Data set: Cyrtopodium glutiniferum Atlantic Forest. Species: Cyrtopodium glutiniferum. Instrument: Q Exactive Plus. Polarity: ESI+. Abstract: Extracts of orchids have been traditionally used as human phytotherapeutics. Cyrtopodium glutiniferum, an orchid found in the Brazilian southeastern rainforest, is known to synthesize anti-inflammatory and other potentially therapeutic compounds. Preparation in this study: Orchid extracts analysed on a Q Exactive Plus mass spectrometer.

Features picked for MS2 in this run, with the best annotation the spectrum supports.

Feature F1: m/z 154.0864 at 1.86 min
• 81.071 | 181 = C6H9+ loss of C2H3NO2
• 95.050 | 168 = C6H7O+ loss of C2H5NO
• 108.081 | 212 = C7H10N+ loss of CH2O2
• 109.065 | 208 = C7H9O+ loss of CH3NO
• 112.076 | 249 = C6H10NO+ loss of C2H2O
• 113.964 | 112
• 126.092 | 199 = C7H12NO+ loss of CO
• 136.076 | 732 = C8H10NO+ loss of H2O
• 137.060 | 312 = C8H9O2+ loss of NH3
• 154.086 | 1000 = C8H12NO2+ (precursor)
Best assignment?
The ion is C8H12NO2+. Estimated probability 0.99.

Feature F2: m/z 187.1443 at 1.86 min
• 69.034 | 102 = C4H5O+
• 72.045 | 109 = C3H6NO+
• 81.034 | 179 = C5H5O+
• 85.029 | 104 = C4H5O2+
• 86.097 | 790 = C5H12N+
• 111.081 | 198 = C7H11O+ loss of C2H8N2O
• 128.107 | 870 = C7H14NO+ loss of C2H5NO
• 145.134 | 1000 = C7H17N2O+ loss of C2H2O
• 146.138 | 94
• 187.144 | 279 = C9H19N2O2+ (precursor)
What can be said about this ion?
Ion C9H19N2O2+, likely [M+H]+ of C9H18N2O2; structure open. Estimated probability 0.98.
Candidates for C9H18N2O2 [M+H]+, with the chance of each: N-(5-acetamidopentyl)acetamide, CC(=O)NCCCCCNC(C)=O: 0.30; none of these: 0.70

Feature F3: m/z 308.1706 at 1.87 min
• 100.113 | 315 = C6H14N+
• 107.050 | 301 = C7H7O+
• 121.065 | 227 = C8H9O+
• 123.080 | 199
• 142.087 | 179 = C7H12NO2+
• 226.143 | 160
• 244.155 | 370 = C12H22NO4+ loss of CH2O2 + H2O
• 272.150 | 302 = C13H22NO5+ loss of 2 H2O
• 290.161 | 1000 = C13H24NO6+ loss of H2O
• 291.164 | 211
Annotation?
Ion C13H26NO7+, likely [M+H]+ of C13H25NO7; structure open. Estimated probability 0.98.

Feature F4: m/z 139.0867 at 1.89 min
• 93.071 | 136
• 94.066 | 206 = C6H8N+ loss of CH3NO
• 109.077 | 255 = C6H9N2+ loss of CH2O
• 112.040 | 190
• 112.076 | 153 = C6H10NO+ loss of HCN
• 121.040 | 240
• 121.076 | 1000 = C7H9N2+ loss of H2O
• 122.061 | 194 = C7H8NO+ loss of NH3
• 122.080 | 148
• 139.087 | 695 = C7H11N2O+ (precursor)
Identity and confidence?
The ion is C7H11N2O+. Estimated probability 1.00.

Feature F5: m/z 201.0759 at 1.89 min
• 86.061 | 148
• 87.045 | 132 = C4H7O2+
• 99.045 | 209 = C5H7O2+
• 127.039 | 1000 = C6H7O3+ loss of C3H6O2
• 137.060 | 408 = C8H9O2+ loss of CH2O2 + H2O
• 156.102 | 111
• 156.139 | 159
• 165.055 | 313 = C9H9O3+ loss of 2 H2O
• 183.065 | 128 = C9H11O4+ loss of H2O
• 184.097 | 230
Identity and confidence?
Ion C9H13O5+, likely [M+H]+ of C9H12O5; structure open. Estimated probability 0.81.

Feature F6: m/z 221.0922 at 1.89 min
• 87.045 | 72 = C4H7O2+
• 106.066 | 121 = C7H8N+
• 107.050 | 75 = C7H7O+
• 134.060 | 99 = C8H8NO+ loss of C3H5NO2
• 175.087 | 437 = C10H11N2O+ loss of CH2O2
• 176.071 | 68 = C10H10NO2+ loss of CH3NO
• 194.082 | 115 = C10H12NO3+ loss of HCN
• 203.082 | 172 = C11H11N2O2+ loss of H2O
• 204.066 | 155 = C11H10NO3+ loss of NH3
• 221.093 | 1000 = C11H13N2O3+ (precursor)
Identity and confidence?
The ion is C11H13N2O3+. Estimated probability 1.00.

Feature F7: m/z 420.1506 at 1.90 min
• 70.066 | 98
• 85.029 | 250 = C4H5O2+
• 107.050 | 1000 = C7H7O+
• 133.065 | 209 = C9H9O+
• 161.060 | 523 = C10H9O2+
• 177.054 | 108 = C10H9O3+
• 195.066 | 605 = C10H11O4+
• 205.050 | 467 = C11H9O4+
• 223.061 | 351 = C11H11O5+
• 241.071 | 602 = C11H13O6+
What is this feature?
Ion C17H26NO11+, likely [M+NH4]+ of C17H22O11; structure open. Estimated probability 0.99.

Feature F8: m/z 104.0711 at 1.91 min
• 58.066 | 141 = C3H8N+ loss of CH2O2
• 60.082 | 215 = C3H10N+ loss of CO2
• 68.050 | 29
• 69.034 | 215 = C4H5O+ loss of H2O + NH3
• 79.055 | 27
• 86.061 | 323 = C4H8NO+ loss of H2O
• 87.045 | 1000 = C4H7O2+ loss of NH3
• 88.048 | 66
• 104.071 | 120 = C4H10NO2+ (precursor)
Which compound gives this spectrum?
Ion C4H10NO2+, likely [M+H]+ of C4H9NO2; structure open. Estimated probability 0.94.
Candidates for C4H9NO2 [M+H]+, with the chance of each: gamma-Aminobutyric acid, NCCCC(=O)O: 0.37; none of these: 0.63

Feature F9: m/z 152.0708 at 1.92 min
• 79.055 | 269 = C6H7+ loss of C2H3NO2
• 96.081 | 255 = C6H10N+ loss of C2O2
• 107.050 | 286 = C7H7O+ loss of CH3NO
• 111.044 | 486 = C6H7O2+ loss of C2H3N
• 111.056 | 205
• 124.076 | 370 = C7H10NO+ loss of CO
• 125.060 | 325 = C7H9O2+ loss of HCN
• 134.060 | 240 = C8H8NO+ loss of H2O
• 135.092 | 202
• 152.071 | 1000 = C8H10NO2+ (precursor)
Best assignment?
The ion is C8H10NO2+. Estimated probability 1.00.

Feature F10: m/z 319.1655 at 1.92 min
• 70.066 | 1000 = C4H8N+
• 107.050 | 980 = C7H7O+
• 116.071 | 234 = C5H10NO2+
• 176.107 | 112 = C11H14NO+
• 213.124 | 629 = C10H17N2O3+
• 214.098 | 112
• 230.092 | 120
• 260.104 | 498
• 302.115 | 145
• 319.166 | 746 = C17H23N2O4+ (precursor)
Identity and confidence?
Ion C17H23N2O4+, likely [M+H]+ of C17H22N2O4; structure open. Estimated probability 0.92.

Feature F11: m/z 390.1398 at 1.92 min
• 71.086 | 71 = C5H11+
• 97.029 | 33
• 107.050 | 1000 = C7H7O+
• 108.053 | 93
• 127.039 | 39
• 146.027 | 36
• 149.024 | 467 = C8H5O3+
• 152.057 | 52 = C4H10NO5+
• 167.034 | 65 = C8H7O4+
• 266.069 | 81
Best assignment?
Ion C16H24NO10+, likely [M+NH4]+ of C16H20O10; structure open. Estimated probability 0.98.
Candidates for C16H20O10 [M+NH4]+, with the chance of each: O=C(O)CC(=O)OCC1OC(Oc2ccccc2CO)C(O)C(O)C1O (in silico): 0.14; none of these: 0.86

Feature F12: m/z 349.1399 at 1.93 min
• 97.029 | 103 = C5H5O2+
• 130.066 | 361 = C9H8N+
• 144.081 | 230 = C10H10N+
• 170.061 | 271 = C11H8NO+
• 210.092 | 332 = C14H12NO+
• 258.113 | 119 = C15H16NO3+ loss of C2H5NO3
• 276.124 | 258 = C15H18NO4+ loss of C2H3NO2
• 331.130 | 1000 = C17H19N2O5+ loss of H2O
• 332.134 | 202
• 349.140 | 337 = C17H21N2O6+ (precursor)
Identity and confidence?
Ion C17H21N2O6+, likely [M+H]+ of C17H20N2O6; structure open. Estimated probability 0.93.
Candidates for C17H20N2O6 [M+H]+, with the chance of each: O=CC(O)C(O)CC(O)C1NC(C(=O)O)Cc2c1[nH]c1ccccc21 (in silico): 0.12; none of these: 0.88

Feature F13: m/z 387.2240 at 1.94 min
• 107.050 | 147 = C7H7O+
• 154.087 | 1000 = C8H12NO2+
• 171.113 | 299 = C8H15N2O2+
• 172.097 | 698 = C8H14NO3+
• 242.151 | 175 = C11H20N3O3+
• 243.134 | 183
• 359.229 | 126
• 369.214 | 183 = C17H29N4O5+ loss of H2O
• 370.200 | 94
• 387.225 | 519 = C17H31N4O6+ (precursor)
What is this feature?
Ion C17H31N4O6+, likely [M+H]+ of C17H30N4O6; structure open. Estimated probability 0.84.

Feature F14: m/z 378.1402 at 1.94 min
• 84.082 | 811
• 85.029 | 200 = C4H5O2+
• 107.050 | 154 = C7H7O+
• 110.072 | 306
• 123.045 | 151 = C7H7O2+
• 140.047 | 744 = C7H8O3+•
• 144.102 | 140
• 155.071 | 467 = C8H11O3+
• 180.087 | 127 = C6H14NO5+
• 199.061 | 1000 = C9H11O5+
What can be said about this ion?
The ion is C15H24NO10+. Estimated probability 1.00.

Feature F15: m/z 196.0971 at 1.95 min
• 107.050 | 594 = C7H7O+ loss of C3H7NO2
• 133.065 | 334 = C9H9O+ loss of CH5NO2
• 136.076 | 221 = C8H10NO+ loss of C2H4O2
• 151.040 | 186 = C8H7O3+ loss of C2H7N
• 151.076 | 402 = C9H11O2+ loss of CH3NO
• 154.087 | 153 = C8H12NO2+ loss of C2H2O
• 161.060 | 332 = C10H9O2+ loss of H2O + NH3
• 178.087 | 148 = C10H12NO2+ loss of H2O
• 179.070 | 1000 = C10H11O3+ loss of NH3
• 196.097 | 966 = C10H14NO3+ (precursor)
Best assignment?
The ion is C10H14NO3+. Estimated probability 0.99.

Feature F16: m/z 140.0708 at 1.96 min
• 67.055 | 303 = C5H7+ loss of C2H3NO2
• 71.050 | 303 = C4H7O+ loss of C3H3NO
• 81.034 | 290 = C5H5O+ loss of C2H5NO
• 94.066 | 970 = C6H8N+ loss of CH2O2
• 95.050 | 370 = C6H7O+ loss of CH3NO
• 112.040 | 480 = C5H6NO2+ loss of C2H4
• 112.076 | 678 = C6H10NO+ loss of CO
• 113.060 | 316 = C6H9O2+ loss of HCN
• 122.061 | 384 = C7H8NO+ loss of H2O
• 140.071 | 1000 = C7H10NO2+ (precursor)
Which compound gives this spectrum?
The ion is C7H10NO2+. Estimated probability 0.99.

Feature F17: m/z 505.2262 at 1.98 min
• 60.045 | 417 = C2H6NO+
• 70.066 | 354 = C4H8N+
• 86.097 | 542 = C5H12N+
• 127.051 | 320 = C5H7N2O2+
• 157.061 | 598 = C6H9N2O3+
• 175.072 | 398 = C6H11N2O4+
• 203.067 | 549 = C7H11N2O5+
• 374.131 | 542 = C13H20N5O8+
• 488.202 | 420 = C19H30N5O10+ loss of NH3
• 505.228 | 1000 = C19H33N6O10+ (precursor)
What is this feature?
Ion C19H33N6O10+, likely [M+H]+ of C19H32N6O10; structure open. Estimated probability 0.97.

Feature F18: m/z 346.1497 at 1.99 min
• 70.066 | 22
• 86.097 | 43
• 107.050 | 1000 = C7H7O+
• 108.053 | 85
• 122.061 | 53 = C7H8NO+
• 200.070 | 48
• 281.150 | 50
• 329.115 | 44
Best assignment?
Level 3: related to the [M+NH4]+ ion of Salicin, OCc1ccccc1OC1OC(CO)C(O)C(O)C1O, with +C2H2O (+42.0106 Da). So [M+NH4]+ of C15H20O8. The scaffold is a hypothesis.

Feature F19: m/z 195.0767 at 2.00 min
• 84.081 | 99
• 107.050 | 129 = C7H7O+ loss of C2H4N2O2
• 140.034 | 141 = C6H6NO3+ loss of C3H5N
• 150.055 | 1000 = C8H8NO2+ loss of CH3NO
• 151.059 | 137
• 161.060 | 61
• 178.050 | 686 = C9H8NO3+ loss of NH3
• 178.086 | 78
• 179.054 | 108
• 179.071 | 174
What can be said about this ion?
Ion C9H11N2O3+, likely [M+H]+ of C9H10N2O3; structure open. Estimated probability 0.82.

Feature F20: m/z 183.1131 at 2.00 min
• 94.066 | 514 = C6H8N+ loss of C3H7NO2
• 124.076 | 171 = C7H10NO+ loss of C2H5NO
• 136.100 | 221 = C8H12N2+•
• 138.092 | 193 = C8H12NO+ loss of CH3NO
• 140.071 | 400 = C7H10NO2+ loss of C2H5N
• 147.092 | 179 = C9H11N2+ loss of 2 H2O
• 165.103 | 1000 = C9H13N2O+ loss of H2O
• 166.086 | 189 = C9H12NO2+ loss of NH3
• 166.108 | 113
• 183.113 | 389 = C9H15N2O2+ (precursor)
What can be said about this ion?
Ion C9H15N2O2+, likely [M+H]+ of C9H14N2O2; structure open. Estimated probability 0.72.
